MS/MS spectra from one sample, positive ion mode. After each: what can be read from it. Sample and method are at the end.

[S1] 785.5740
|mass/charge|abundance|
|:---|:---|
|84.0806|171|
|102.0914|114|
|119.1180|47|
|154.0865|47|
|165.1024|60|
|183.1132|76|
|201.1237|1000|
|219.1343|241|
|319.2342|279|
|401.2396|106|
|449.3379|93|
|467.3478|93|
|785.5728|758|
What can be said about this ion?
No confident match or formula. RT 625 s.

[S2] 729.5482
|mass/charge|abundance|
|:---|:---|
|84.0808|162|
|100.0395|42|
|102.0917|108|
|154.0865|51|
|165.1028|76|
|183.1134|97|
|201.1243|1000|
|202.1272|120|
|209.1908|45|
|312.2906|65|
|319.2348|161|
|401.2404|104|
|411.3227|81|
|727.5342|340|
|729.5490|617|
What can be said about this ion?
C37H73N6O8+; most likely C37H72N6O8 as [M+H]+. No structure assigned. Likely class: Fatty Acyls. Confidence 0.97. RT 629 s.
Annotated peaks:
729.5490 precursor
411.3227 C23H43N2O4+
401.2404 C18H33N4O6+
319.2348 C14H31N4O4+
312.2906 C19H38NO2+
209.1908 C14H25O+
183.1134 C9H15N2O2+
154.0865 C8H12NO2+
102.0917 C5H12NO+
100.0395 C4H6NO2+
84.0808 C5H10N+

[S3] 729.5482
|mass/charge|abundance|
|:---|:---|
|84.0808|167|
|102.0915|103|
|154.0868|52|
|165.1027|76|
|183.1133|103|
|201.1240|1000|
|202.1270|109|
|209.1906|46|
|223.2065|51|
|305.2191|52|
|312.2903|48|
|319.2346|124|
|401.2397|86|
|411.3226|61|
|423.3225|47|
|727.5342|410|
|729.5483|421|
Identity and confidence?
C37H73N6O8+; most likely C37H72N6O8 as [M+H]+. No structure assigned. Likely class: Fatty Acyls. Confidence 0.96. RT 630 s.
Annotated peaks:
729.5483 precursor
423.3225 C24H43N2O4+
411.3226 C23H43N2O4+
401.2397 C18H33N4O6+
319.2346 C14H31N4O4+
312.2903 C19H38NO2+
305.2191 C13H29N4O4+
223.2065 C15H27O+
209.1906 C14H25O+
183.1133 C9H15N2O2+
154.0868 C8H12NO2+
102.0915 C5H12NO+
84.0808 C5H10N+

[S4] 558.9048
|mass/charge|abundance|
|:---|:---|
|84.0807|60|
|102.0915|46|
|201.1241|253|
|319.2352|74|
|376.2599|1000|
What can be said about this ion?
Not annotated. RT 632 s.

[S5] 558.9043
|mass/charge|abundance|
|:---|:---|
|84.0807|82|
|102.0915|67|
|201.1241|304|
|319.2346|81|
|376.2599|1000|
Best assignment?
Unassigned. RT 634 s.

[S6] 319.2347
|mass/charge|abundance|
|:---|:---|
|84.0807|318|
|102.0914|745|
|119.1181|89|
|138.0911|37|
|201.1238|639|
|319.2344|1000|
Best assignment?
C14H31N4O4+; most likely C14H30N4O4 as [M+H]+. No structure assigned. Confidence 0.97. RT 634 s.
Candidates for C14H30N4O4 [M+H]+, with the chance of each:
NCCCCCN(O)C(=O)CCC(=O)NCCCCCNO (in silico), p=14%
NCCCCCN(O)C(=O)CCC(=O)N(O)CCCCCN (in silico), p=8%
something else, p=78%
Annotated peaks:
319.2344 precursor
138.0911 C8H12NO+
119.1181 C5H15N2O+
102.0914 C5H12NO+
84.0807 C5H10N+

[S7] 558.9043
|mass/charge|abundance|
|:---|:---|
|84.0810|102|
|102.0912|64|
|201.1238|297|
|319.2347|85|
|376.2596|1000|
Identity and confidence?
Not annotated. RT 635 s.

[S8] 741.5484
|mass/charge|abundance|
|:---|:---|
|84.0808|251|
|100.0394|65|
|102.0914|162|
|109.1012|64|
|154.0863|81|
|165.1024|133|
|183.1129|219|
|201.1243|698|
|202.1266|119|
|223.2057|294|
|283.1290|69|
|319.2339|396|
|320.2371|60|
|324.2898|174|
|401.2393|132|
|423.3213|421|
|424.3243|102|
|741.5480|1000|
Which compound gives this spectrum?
Formula C38H72N6O8 ([M+H]+), rings plus double bonds: 6. No structure assigned. RT 637 s.
Annotated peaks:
741.5480 precursor
423.3213 C24H43N2O4+
401.2393 C18H33N4O6+
324.2898 C20H38NO2+
319.2339 C14H31N4O4+
223.2057 C15H27O+
183.1129 C9H15N2O2+
154.0863 C8H12NO2+
109.1012 C8H13+
102.0914 C5H12NO+
100.0394 C4H6NO2+
84.0808 C5H10N+

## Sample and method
Organism or sample type: Tenacibaculum
MS platform: impact II
Sample: extract: Lyophilized; medium: agar; strain: Cn-5-34
Data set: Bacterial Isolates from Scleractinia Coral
